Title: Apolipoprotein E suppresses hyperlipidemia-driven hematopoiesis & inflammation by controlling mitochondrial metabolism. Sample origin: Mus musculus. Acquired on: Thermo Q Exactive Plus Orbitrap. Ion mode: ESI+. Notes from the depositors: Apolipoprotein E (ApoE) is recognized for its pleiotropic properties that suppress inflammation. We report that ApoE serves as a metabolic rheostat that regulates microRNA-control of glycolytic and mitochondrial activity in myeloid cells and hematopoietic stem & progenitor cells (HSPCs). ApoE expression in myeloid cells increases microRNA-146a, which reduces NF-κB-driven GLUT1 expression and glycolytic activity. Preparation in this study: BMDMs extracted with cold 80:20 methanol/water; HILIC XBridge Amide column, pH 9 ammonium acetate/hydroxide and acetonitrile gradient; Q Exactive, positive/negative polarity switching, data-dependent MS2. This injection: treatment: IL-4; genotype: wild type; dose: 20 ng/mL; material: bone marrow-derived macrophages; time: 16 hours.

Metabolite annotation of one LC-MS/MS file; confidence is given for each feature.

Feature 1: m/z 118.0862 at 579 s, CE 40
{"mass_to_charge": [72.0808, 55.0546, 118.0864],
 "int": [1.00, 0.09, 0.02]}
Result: The ion is C5H12NO2+. Estimated probability 1.00.
Peaks: 55.0546: C4H7+ loss of CH5NO2 | 72.0808: C4H10N+ loss of CH2O2 | 118.0864: C5H12NO2+ (precursor)

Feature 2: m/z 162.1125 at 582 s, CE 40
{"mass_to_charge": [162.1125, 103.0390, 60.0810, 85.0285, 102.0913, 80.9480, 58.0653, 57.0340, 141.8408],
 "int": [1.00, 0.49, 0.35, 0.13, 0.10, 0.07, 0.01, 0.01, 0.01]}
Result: The ion is C7H16NO3+. Estimated probability 1.00.
Peaks: 60.0810: C3H10N+ | 85.0285: C4H5O2+ loss of C3H11NO | 102.0913: C5H12NO+ loss of C2H4O2 | 103.0390: C4H7O3+ loss of C3H9N | 162.1125: C7H16NO3+ (precursor)

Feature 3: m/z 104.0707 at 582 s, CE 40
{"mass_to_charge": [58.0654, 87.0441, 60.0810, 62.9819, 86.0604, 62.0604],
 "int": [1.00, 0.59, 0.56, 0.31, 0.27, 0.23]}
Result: Likely formula C4H9NO2 ([M+H]+, ion C4H10NO2+). Estimated probability 0.85.
Peaks: 58.0654: C3H8N+ loss of CH2O2 | 60.0810: C3H10N+ loss of CO2 | 62.0604: C2H8NO+ loss of C2H2O | 86.0604: C4H8NO+ loss of H2O | 87.0441: C4H7O2+ loss of NH3

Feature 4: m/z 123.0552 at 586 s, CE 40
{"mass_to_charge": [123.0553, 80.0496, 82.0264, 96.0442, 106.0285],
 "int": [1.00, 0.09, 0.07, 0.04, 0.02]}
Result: The ion is C6H7N2O+. Estimated probability 1.00.
Peaks: 80.0496: C5H6N+ loss of HNCO | 96.0442: C5H6NO+ loss of HCN | 106.0285: C6H4NO+ loss of NH3 | 123.0553: C6H7N2O+ (precursor)

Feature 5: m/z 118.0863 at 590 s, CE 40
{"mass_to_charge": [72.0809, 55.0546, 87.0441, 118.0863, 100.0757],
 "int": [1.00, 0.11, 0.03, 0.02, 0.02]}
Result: The ion is C5H12NO2+. Likely class: Carboxylic acids and derivatives. Estimated probability 1.00.
Peaks: 55.0546: C4H7+ loss of CH5NO2 | 72.0809: C4H10N+ loss of CH2O2 | 118.0863: C5H12NO2+ (precursor)

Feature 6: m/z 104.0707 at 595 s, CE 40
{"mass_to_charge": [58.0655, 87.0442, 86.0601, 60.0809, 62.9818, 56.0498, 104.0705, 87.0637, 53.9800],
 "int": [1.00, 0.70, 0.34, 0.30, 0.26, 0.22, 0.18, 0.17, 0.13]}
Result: Likely formula C4H9NO2 ([M+H]+, ion C4H10NO2+). Estimated probability 0.88.
Peaks: 56.0498: C3H6N+ loss of CH4O2 | 58.0655: C3H8N+ loss of CH2O2 | 60.0809: C3H10N+ loss of CO2 | 86.0601: C4H8NO+ loss of H2O | 87.0442: C4H7O2+ loss of NH3 | 104.0705: C4H10NO2+ (precursor)

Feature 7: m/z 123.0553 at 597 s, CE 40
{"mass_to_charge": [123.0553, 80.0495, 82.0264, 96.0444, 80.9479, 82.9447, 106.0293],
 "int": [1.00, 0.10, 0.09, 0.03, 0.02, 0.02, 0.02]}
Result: The ion is C6H7N2O+. Estimated probability 0.97.
Peaks: 80.0495: C5H6N+ loss of HNCO | 96.0444: C5H6NO+ loss of HCN | 106.0293: C6H4NO+ loss of NH3 | 123.0553: C6H7N2O+ (precursor)

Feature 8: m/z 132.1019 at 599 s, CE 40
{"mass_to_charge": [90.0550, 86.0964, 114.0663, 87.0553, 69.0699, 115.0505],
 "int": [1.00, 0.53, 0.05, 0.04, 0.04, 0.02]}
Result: Likely formula C6H13NO2 ([M+H]+, ion C6H14NO2+). Estimated probability 0.98.
Peaks: 86.0964: C5H12N+ loss of CH2O2 | 90.0550: C3H8NO2+ loss of C3H6

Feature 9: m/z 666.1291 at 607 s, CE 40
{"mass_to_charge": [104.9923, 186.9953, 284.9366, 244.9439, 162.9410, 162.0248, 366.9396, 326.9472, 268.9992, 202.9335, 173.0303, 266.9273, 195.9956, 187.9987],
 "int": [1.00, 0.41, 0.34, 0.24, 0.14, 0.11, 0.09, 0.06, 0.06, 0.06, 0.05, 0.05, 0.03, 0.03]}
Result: No confident match or formula.

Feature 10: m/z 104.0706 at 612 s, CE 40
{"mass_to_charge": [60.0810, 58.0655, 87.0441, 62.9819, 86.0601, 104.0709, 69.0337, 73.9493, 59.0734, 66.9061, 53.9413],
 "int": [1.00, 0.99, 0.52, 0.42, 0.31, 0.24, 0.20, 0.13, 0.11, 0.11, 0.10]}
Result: Likely formula C4H9NO2 ([M+H]+, ion C4H10NO2+). Estimated probability 0.85.
Peaks: 58.0655: C3H8N+ loss of CH2O2 | 60.0810: C3H10N+ loss of CO2 | 69.0337: C4H5O+ loss of H2O + NH3 | 86.0601: C4H8NO+ loss of H2O | 87.0441: C4H7O2+ loss of NH3 | 104.0709: C4H10NO2+ (precursor)

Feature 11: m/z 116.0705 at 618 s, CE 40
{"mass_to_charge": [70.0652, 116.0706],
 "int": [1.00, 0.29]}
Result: Likely formula C5H9NO2 ([M+H]+, ion C5H10NO2+). Estimated probability 0.97.
Peaks: 70.0652: C4H8N+ loss of CH2O2 | 116.0706: C5H10NO2+ (precursor)
Chance of each structure for C5H9NO2 [M+H]+: Proline, O=C(O)C1CCCN1: 0.37 | 2-(prop-1-enylamino)acetic acid, CC=CNCC(=O)O: 0.07 | none of these: 0.56

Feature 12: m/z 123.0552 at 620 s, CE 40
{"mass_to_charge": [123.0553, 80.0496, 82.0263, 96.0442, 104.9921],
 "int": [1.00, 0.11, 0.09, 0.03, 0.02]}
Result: The ion is C6H7N2O+. Estimated probability 1.00.
Peaks: 80.0496: C5H6N+ loss of HNCO | 96.0442: C5H6NO+ loss of HCN | 123.0553: C6H7N2O+ (precursor)

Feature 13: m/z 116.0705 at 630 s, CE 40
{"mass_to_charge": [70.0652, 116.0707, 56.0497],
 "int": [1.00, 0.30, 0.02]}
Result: The ion is C5H10NO2+. Likely class: Carboxylic acids and derivatives. Estimated probability 1.00.
Peaks: 70.0652: C4H8N+ loss of CH2O2 | 116.0707: C5H10NO2+ (precursor)
Chance of each structure for C5H9NO2 [M+H]+: 1-methylazetidine-2-carboxylic acid, CN1CCC1C(=O)O: 0.35 | Proline, O=C(O)C1CCCN1: 0.12 | 2-amino-3-methylbut-3-enoic acid, C=C(C)C(N)C(=O)O: 0.06 | none of these: 0.47

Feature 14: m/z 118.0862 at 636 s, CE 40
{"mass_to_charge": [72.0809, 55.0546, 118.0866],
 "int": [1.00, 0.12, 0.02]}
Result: The ion is C5H12NO2+. Estimated probability 1.00.
Peaks: 55.0546: C4H7+ loss of CH5NO2 | 72.0809: C4H10N+ loss of CH2O2 | 118.0866: C5H12NO2+ (precursor)

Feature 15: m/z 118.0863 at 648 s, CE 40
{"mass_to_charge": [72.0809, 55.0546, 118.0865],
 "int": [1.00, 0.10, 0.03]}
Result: The ion is C5H12NO2+. Estimated probability 1.00.
Peaks: 55.0546: C4H7+ loss of CH5NO2 | 72.0809: C4H10N+ loss of CH2O2 | 118.0865: C5H12NO2+ (precursor)

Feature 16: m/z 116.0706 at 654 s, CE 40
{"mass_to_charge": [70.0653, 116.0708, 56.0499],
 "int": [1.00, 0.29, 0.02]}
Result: The ion is C5H10NO2+. Estimated probability 1.00.
Peaks: 70.0653: C4H8N+ loss of CH2O2 | 116.0708: C5H10NO2+ (precursor)
Chance of each structure for C5H9NO2 [M+H]+: 1-methylazetidine-2-carboxylic acid, CN1CCC1C(=O)O: 0.35 | Proline, O=C(O)C1CCCN1: 0.12 | 2-amino-3-methylbut-3-enoic acid, C=C(C)C(N)C(=O)O: 0.04 | none of these: 0.49

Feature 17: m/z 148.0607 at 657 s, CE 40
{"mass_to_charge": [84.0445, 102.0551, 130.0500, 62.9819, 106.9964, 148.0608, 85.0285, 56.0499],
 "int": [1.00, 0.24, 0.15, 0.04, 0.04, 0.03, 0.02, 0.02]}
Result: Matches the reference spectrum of glutamic acid. Formula C5H9NO4, ion [M+H]+, structure C(CC(=O)O)C(N)C(=O)O.
Peaks: 56.0499: C3H6N+ loss of C2H4O4 | 84.0445: C4H6NO+ loss of CH2O2 + H2O | 85.0285: C4H5O2+ loss of CH5NO2 | 102.0551: C4H8NO2+ loss of CH2O2 | 130.0500: C5H8NO3+ loss of H2O | 148.0608: C5H10NO4+ (precursor)

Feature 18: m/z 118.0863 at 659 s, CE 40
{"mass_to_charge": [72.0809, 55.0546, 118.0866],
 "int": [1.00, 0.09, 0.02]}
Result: The ion is C5H12NO2+. Estimated probability 1.00.
Peaks: 55.0546: C4H7+ loss of CH5NO2 | 72.0809: C4H10N+ loss of CH2O2 | 118.0866: C5H12NO2+ (precursor)

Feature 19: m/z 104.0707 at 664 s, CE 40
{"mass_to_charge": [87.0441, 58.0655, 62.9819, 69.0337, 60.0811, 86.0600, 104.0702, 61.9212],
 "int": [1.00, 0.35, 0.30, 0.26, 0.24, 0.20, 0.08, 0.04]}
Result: The ion is C4H10NO2+. Estimated probability 0.92.
Peaks: 58.0655: C3H8N+ loss of CH2O2 | 60.0811: C3H10N+ loss of CO2 | 69.0337: C4H5O+ loss of H2O + NH3 | 86.0600: C4H8NO+ loss of H2O | 87.0441: C4H7O2+ loss of NH3 | 104.0702: C4H10NO2+ (precursor)
Chance of each structure: gamma-Butyrolactone, O=C1CCCO1 as [M+NH4]+: 0.23 | 3-Aminobutanoic acid, CC(N)CC(=O)O as [M+H]+: 0.09 | gamma-Aminobutyric acid, NCCCC(=O)O as [M+H]+: 0.08 | 3-aminoisobutanoic acid, CC(CN)C(=O)O as [M+H]+: 0.04 | none of these: 0.56

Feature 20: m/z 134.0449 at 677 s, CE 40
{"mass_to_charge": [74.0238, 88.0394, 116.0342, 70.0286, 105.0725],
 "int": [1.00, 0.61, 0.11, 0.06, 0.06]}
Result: C4H7NO4, seen as [M+H]+; assigned to Aspartic acid, NC(CC(=O)O)C(=O)O. Likely class: Carboxylic acids and derivatives. Estimated probability 0.97.
Peaks: 70.0286: C3H4NO+ loss of CH2O2 + H2O | 74.0238: C2H4NO2+ loss of C2H4O2 | 88.0394: C3H6NO2+ loss of CH2O2 | 116.0342: C4H6NO3+ loss of H2O
Chance of each structure for C4H7NO4 [M+H]+: Aspartic acid, NC(CC(=O)O)C(=O)O: 0.97 | none of these: 0.03
